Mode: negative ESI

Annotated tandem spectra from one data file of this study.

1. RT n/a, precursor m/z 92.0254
{50.0030, 0.21} [C3N- (loss of CH2N2)],{64.0061, 0.07},{65.0141, 1.00} [C3HN2- (loss of HCN)],{65.9980, 0.18},{92.0253, 0.61} [C4H2N3- precursor]
Interpretation: Likely formula C4H3N3 ([M-H]-, ion C4H2N3-). (p = 0.96)

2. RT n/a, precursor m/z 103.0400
{59.0134, 1.00} [C2H3O2- (loss of C2H4O)],{87.9250, 0.06},{103.0402, 0.04} [C4H7O3- precursor]
Interpretation: Likely formula C4H8O3 ([M-H]-, ion C4H7O3-). (p = 0.98).
Ranked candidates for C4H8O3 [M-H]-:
- 3-hydroxybutyric acid, CC(O)CC(=O)O, p=0.41
- but-3-ene-2,2,3-triol, C=C(O)C(C)(O)O, p=0.05
- other, p=0.54

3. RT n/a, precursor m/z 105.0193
{59.0134, 0.46} [C2H3O2- (loss of CH2O2)],{69.0804, 0.16},{72.9929, 0.48} [C2HO3- (loss of CH4O)],{75.0085, 0.94} [C2H3O3- (loss of CH2O)],{105.0192, 1.00} [C3H5O4- precursor]
Interpretation: The ion is C3H5O4-. Class: Organooxygen compounds. (p = 0.99)

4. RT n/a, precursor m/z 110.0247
{56.0345, 0.11},{66.0345, 0.28} [C4H4N- (loss of CO2)],{82.0295, 1.00} [C4H4NO- (loss of CO)],{87.0247, 0.11},{110.0252, 0.60} [C5H4NO2- precursor]
Interpretation: Likely formula C5H5NO2 ([M-H]-, ion C5H4NO2-). (p = 0.99).
Ranked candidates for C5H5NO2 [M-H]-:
- 2,3-Dihydroxypyridine, Oc1cccnc1O, p=0.48
- 2,5-Dihydroxypyridine, Oc1ccc(O)nc1, p=0.13
- 3,4-dihydroxypyridine, Oc1ccncc1O, p=0.09
- other, p=0.30

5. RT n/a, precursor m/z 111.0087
{53.0115, 0.04},{56.0686, 0.04},{59.0386, 0.04},{67.0185, 1.00} [C4H3O- (loss of CO2)],{69.9644, 0.07},{94.8787, 0.05},{99.8578, 0.04},{111.0086, 0.87} [C5H3O3- precursor]
Interpretation: Likely formula C5H4O3 ([M-H]-, ion C5H3O3-). (p = 0.99).
Ranked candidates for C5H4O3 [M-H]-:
- 3-Furoic acid, O=C(O)c1ccoc1, p=0.35
- 2-Furoic acid, O=C(O)c1ccco1, p=0.08
- 5-oxo-2H-furan-3-carbaldehyde, O=CC1=CC(=O)OC1, p=0.03
- other, p=0.54

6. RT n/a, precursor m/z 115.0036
{57.9504, 0.05},{70.9490, 0.04},{71.0134, 1.00} [C3H3O2- (loss of CO2)],{97.9315, 0.25},{99.9256, 0.46}
Interpretation: Likely formula C4H4O4 ([M-H]-, ion C4H3O4-). (p = 0.97).
Ranked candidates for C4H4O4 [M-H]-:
- Fumaric acid, O=C(O)C=CC(=O)O, p=0.37
- 3-hydroxy-4-oxobut-2-enoic acid, O=CC(O)=CC(=O)O, p=0.07
- other, p=0.56

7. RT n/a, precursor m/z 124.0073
{70.0259, 0.06},{79.9572, 1.00},{94.9808, 0.14} [CH3O3S- (loss of CH3N)],{124.0070, 0.15} [C2H6NO3S- precursor]
Interpretation: C2H7NO3S, seen as [M-H]-; assigned to Taurine, NCCS(=O)(=O)O. Class: Organic sulfonic acids and derivatives. (p = 0.96).
Ranked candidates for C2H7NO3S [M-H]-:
- Taurine, NCCS(=O)(=O)O, p=0.96
- other, p=0.04

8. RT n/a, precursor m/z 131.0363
{64.0060, 0.11} [C3N2-•],{65.0138, 0.60} [C3HN2- (loss of C3H2N2)],{69.9825, 0.06},{69.9902, 0.03},{89.0144, 1.00},{90.0096, 0.14} [C4N3- (loss of C2H3N)],{131.0364, 0.62} [C6H3N4- precursor]
Interpretation: The ion is C6H3N4-. Class: Organonitrogen compounds. (p = 1.00)
